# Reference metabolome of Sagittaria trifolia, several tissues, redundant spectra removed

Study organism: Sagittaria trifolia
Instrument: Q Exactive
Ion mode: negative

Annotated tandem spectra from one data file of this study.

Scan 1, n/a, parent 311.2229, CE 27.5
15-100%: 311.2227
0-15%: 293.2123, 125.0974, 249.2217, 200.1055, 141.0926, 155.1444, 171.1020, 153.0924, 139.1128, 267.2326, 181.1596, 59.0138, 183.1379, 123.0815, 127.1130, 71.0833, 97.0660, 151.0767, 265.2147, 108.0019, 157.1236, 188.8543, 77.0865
The ion is C18H31O4-. Class: Fatty Acyls. Confidence 1.00.
Peaks:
  m/z 311.2227 C18H31O4- (precursor)
  m/z 293.2123 C18H29O3- (loss of H2O)
  m/z 267.2326 C17H31O2- (loss of CO2)
  m/z 181.1596 C12H21O-
  m/z 171.1020 C9H15O3-
  m/z 157.1236 C9H17O2-
  m/z 155.1444 C10H19O-
  m/z 153.0924 C9H13O2-
  m/z 151.0767 C9H11O2-
  m/z 141.0926 C8H13O2-
  m/z 139.1128 C9H15O-
  m/z 127.1130 C8H15O-
  m/z 125.0974 C8H13O-
  m/z 123.0815 C8H11O-
  m/z 97.0660 C6H9O-
  m/z 59.0138 C2H3O2-

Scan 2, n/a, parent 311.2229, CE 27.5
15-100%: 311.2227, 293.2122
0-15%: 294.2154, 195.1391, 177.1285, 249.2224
The ion is C18H31O4-. Class: Fatty Acyls. Confidence 1.00.
Peaks:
  m/z 311.2227 C18H31O4- (precursor)
  m/z 293.2122 C18H29O3- (loss of H2O)
  m/z 249.2224 C17H29O- (loss of CH2O3)
  m/z 195.1391 C12H19O2-
  m/z 177.1285 C12H17O-

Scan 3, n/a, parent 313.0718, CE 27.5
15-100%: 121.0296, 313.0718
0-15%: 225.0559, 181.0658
The ion is C17H13O6-. Confidence 0.99.
Peaks:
  m/z 313.0718 C17H13O6- (precursor)
  m/z 225.0559 C14H9O3- (loss of C3H4O3)
  m/z 181.0658 C13H9O-
  m/z 121.0296 C7H5O2-

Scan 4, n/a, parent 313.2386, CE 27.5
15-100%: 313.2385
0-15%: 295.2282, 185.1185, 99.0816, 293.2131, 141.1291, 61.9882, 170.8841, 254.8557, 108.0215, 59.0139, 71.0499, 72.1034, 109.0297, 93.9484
The ion is C18H33O4-. Confidence 0.98.
Peaks:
  m/z 313.2385 C18H33O4- (precursor)
  m/z 295.2282 C18H31O3- (loss of H2O)
  m/z 185.1185 C10H17O3-
  m/z 141.1291 C9H17O-
  m/z 109.0297 C6H5O2-
  m/z 108.0215 C6H4O2-•
  m/z 99.0816 C6H11O-
  m/z 71.0499 C4H7O-
  m/z 59.0139 C2H3O2-

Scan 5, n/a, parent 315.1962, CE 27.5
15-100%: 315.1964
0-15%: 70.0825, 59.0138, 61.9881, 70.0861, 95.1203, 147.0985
Not annotated.

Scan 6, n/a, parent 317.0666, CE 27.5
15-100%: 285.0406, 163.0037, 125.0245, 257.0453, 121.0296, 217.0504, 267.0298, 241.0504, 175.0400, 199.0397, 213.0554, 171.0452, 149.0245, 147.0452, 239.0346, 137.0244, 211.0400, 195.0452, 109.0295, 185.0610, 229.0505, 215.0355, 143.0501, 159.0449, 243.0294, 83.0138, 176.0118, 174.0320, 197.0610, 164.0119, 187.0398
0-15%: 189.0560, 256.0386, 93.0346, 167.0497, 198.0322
The ion is C16H13O7-. Confidence 1.00.
Peaks:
  m/z 285.0406 C15H9O6- (loss of CH4O)
  m/z 257.0453 C14H9O5- (loss of C2H4O2)
  m/z 256.0386 C14H8O5-•
  m/z 243.0294 C13H7O5- (loss of C3H6O2)
  m/z 241.0504 C14H9O4- (loss of C2H4O3)
  m/z 229.0505 C13H9O4- (loss of C3H4O3)
  m/z 217.0504 C12H9O4-
  m/z 215.0355 C12H7O4-
  m/z 213.0554 C13H9O3-
  m/z 211.0400 C13H7O3-
  m/z 199.0397 C12H7O3-
  m/z 197.0610 C13H9O2-
  m/z 195.0452 C13H7O2-
  m/z 189.0560 C11H9O3-
  m/z 187.0398 C11H7O3-
  m/z 185.0610 C12H9O2-
  m/z 175.0400 C10H7O3-
  m/z 174.0320 C10H6O3-•
  m/z 171.0452 C11H7O2-
  m/z 167.0497 C12H7O-
  m/z 159.0449 C10H7O2-
  m/z 149.0245 C8H5O3-
  m/z 147.0452 C9H7O2-
  m/z 143.0501 C10H7O-
  m/z 137.0244 C7H5O3-
  m/z 125.0245 C6H5O3-
  m/z 121.0296 C7H5O2-
  m/z 109.0295 C6H5O2-
  m/z 93.0346 C6H5O-
  m/z 83.0138 C4H3O2-

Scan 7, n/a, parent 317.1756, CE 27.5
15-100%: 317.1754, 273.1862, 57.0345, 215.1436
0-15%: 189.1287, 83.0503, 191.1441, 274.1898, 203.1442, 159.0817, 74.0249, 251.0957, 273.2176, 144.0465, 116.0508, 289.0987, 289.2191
C19H25O4-; most likely C19H26O4 as [M-H]-. No structure assigned. Confidence 0.97.
Peaks:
  m/z 317.1754 C19H25O4- (precursor)
  m/z 273.1862 C18H25O2- (loss of CO2)
  m/z 215.1436 C15H19O-
  m/z 203.1442 C14H19O-
  m/z 191.1441 C13H19O-
  m/z 189.1287 C13H17O-
  m/z 159.0817 C11H11O-
  m/z 83.0503 C5H7O-
  m/z 57.0345 C3H5O-

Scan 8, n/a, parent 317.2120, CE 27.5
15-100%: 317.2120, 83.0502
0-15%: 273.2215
The ion is C20H29O3-. Confidence 1.00.
Peaks:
  m/z 317.2120 C20H29O3- (precursor)
  m/z 83.0502 C5H7O-

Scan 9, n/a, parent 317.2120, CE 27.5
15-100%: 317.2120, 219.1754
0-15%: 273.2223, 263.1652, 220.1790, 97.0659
The ion is C20H29O3-. Confidence 0.99.
Peaks:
  m/z 317.2120 C20H29O3- (precursor)
  m/z 273.2223 C19H29O- (loss of CO2)
  m/z 263.1652 C16H23O3- (loss of C4H6)
  m/z 219.1754 C15H23O- (loss of C5H6O2)
  m/z 97.0659 C6H9O-

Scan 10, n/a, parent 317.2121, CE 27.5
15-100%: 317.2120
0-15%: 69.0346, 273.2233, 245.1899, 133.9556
The ion is C20H29O3-. Confidence 1.00.
Peaks:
  m/z 317.2120 C20H29O3- (precursor)
  m/z 273.2233 C19H29O- (loss of CO2)
  m/z 69.0346 C4H5O-

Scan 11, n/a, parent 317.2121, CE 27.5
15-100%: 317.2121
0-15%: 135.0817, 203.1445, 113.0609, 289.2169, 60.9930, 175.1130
The ion is C20H29O3-. Confidence 0.99.
Peaks:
  m/z 317.2121 C20H29O3- (precursor)
  m/z 289.2169 C19H29O2- (loss of CO)
  m/z 203.1445 C14H19O-
  m/z 175.1130 C12H15O-
  m/z 135.0817 C9H11O-
  m/z 113.0609 C6H9O2-
  m/z 60.9930 CHO3-

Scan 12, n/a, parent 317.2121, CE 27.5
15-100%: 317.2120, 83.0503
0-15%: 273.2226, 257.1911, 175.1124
The ion is C20H29O3-. Confidence 1.00.
Peaks:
  m/z 317.2120 C20H29O3- (precursor)
  m/z 273.2226 C19H29O- (loss of CO2)
  m/z 257.1911 C18H25O- (loss of C2H4O2)
  m/z 175.1124 C12H15O-
  m/z 83.0503 C5H7O-

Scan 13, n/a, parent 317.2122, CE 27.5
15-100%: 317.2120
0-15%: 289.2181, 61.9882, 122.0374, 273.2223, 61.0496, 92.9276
The ion is C20H29O3-. Confidence 0.99.
Peaks:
  m/z 317.2120 C20H29O3- (precursor)
  m/z 289.2181 C19H29O2- (loss of CO)
  m/z 273.2223 C19H29O- (loss of CO2)
  m/z 122.0374 C7H6O2-•

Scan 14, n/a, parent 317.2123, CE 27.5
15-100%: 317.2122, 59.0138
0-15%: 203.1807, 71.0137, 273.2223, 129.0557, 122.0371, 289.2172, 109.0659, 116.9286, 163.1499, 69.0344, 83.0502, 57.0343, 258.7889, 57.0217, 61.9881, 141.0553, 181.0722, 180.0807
The ion is C20H29O3-. Confidence 1.00.
Peaks:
  m/z 317.2122 C20H29O3- (precursor)
  m/z 289.2172 C19H29O2- (loss of CO)
  m/z 273.2223 C19H29O- (loss of CO2)
  m/z 203.1807 C15H23-
  m/z 163.1499 C12H19-
  m/z 141.0553 C7H9O3-
  m/z 129.0557 C6H9O3-
  m/z 122.0371 C7H6O2-•
  m/z 109.0659 C7H9O-
  m/z 83.0502 C5H7O-
  m/z 71.0137 C3H3O2-
  m/z 69.0344 C4H5O-
  m/z 59.0138 C2H3O2-
  m/z 57.0343 C3H5O-

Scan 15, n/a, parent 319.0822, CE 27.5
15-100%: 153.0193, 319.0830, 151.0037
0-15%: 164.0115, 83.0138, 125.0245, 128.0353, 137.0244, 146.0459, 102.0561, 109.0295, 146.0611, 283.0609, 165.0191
C16H15O7-; most likely C16H16O7 as [M-H]-. No structure assigned. Confidence 0.99.
Peaks:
  m/z 319.0830 C16H15O7- (precursor)
  m/z 283.0609 C16H11O5- (loss of 2 H2O)
  m/z 165.0191 C8H5O4-
  m/z 153.0193 C7H5O4-
  m/z 137.0244 C7H5O3-
  m/z 125.0245 C6H5O3-
  m/z 109.0295 C6H5O2-
  m/z 83.0138 C4H3O2-

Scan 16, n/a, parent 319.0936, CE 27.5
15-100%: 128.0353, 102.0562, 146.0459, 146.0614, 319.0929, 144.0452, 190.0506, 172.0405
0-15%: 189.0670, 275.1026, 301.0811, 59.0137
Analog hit: Indole-3-acetyl-L-glutamic acid | O=C(O)CCC(NC(=O)Cc1c[nH]c2ccccc12)C(=O)O | [M-H]- | delta +15.9949 | +O. Likely C15H16N2O6, observed as [M-H]-. The scaffold is a hypothesis.
Peaks:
  m/z 319.0929 C15H15N2O6- (precursor)
  m/z 190.0506 C10H8NO3-
  m/z 189.0670 C10H9N2O2-
  m/z 172.0405 C10H6NO2-
  m/z 146.0614 C9H8NO-
  m/z 146.0459 C5H8NO4-
  m/z 128.0353 C5H6NO3-
  m/z 102.0562 C4H8NO2-

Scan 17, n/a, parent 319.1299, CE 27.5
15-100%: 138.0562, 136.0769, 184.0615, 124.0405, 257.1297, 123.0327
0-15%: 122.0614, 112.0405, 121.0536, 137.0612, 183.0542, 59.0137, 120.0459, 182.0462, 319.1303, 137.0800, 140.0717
The ion is C16H19N2O5-. Confidence 0.97.
Peaks:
  m/z 319.1303 C16H19N2O5- (precursor)
  m/z 257.1297 C15H17N2O2- (loss of CH2O3)
  m/z 184.0615 C8H10NO4-
  m/z 182.0462 C8H8NO4-
  m/z 140.0717 C7H10NO2-
  m/z 138.0562 C7H8NO2-
  m/z 137.0612 C8H9O2-
  m/z 136.0769 C8H10NO-
  m/z 124.0405 C6H6NO2-
  m/z 123.0327 C6H5NO2-•
  m/z 122.0614 C7H8NO-
  m/z 121.0536 C7H7NO-•
  m/z 120.0459 C7H6NO-
  m/z 112.0405 C5H6NO2-
  m/z 59.0137 C2H3O2-

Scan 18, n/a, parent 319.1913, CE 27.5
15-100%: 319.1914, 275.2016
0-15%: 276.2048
The ion is C19H27O4-. Confidence 0.99.
Peaks:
  m/z 319.1914 C19H27O4- (precursor)
  m/z 275.2016 C18H27O2- (loss of CO2)
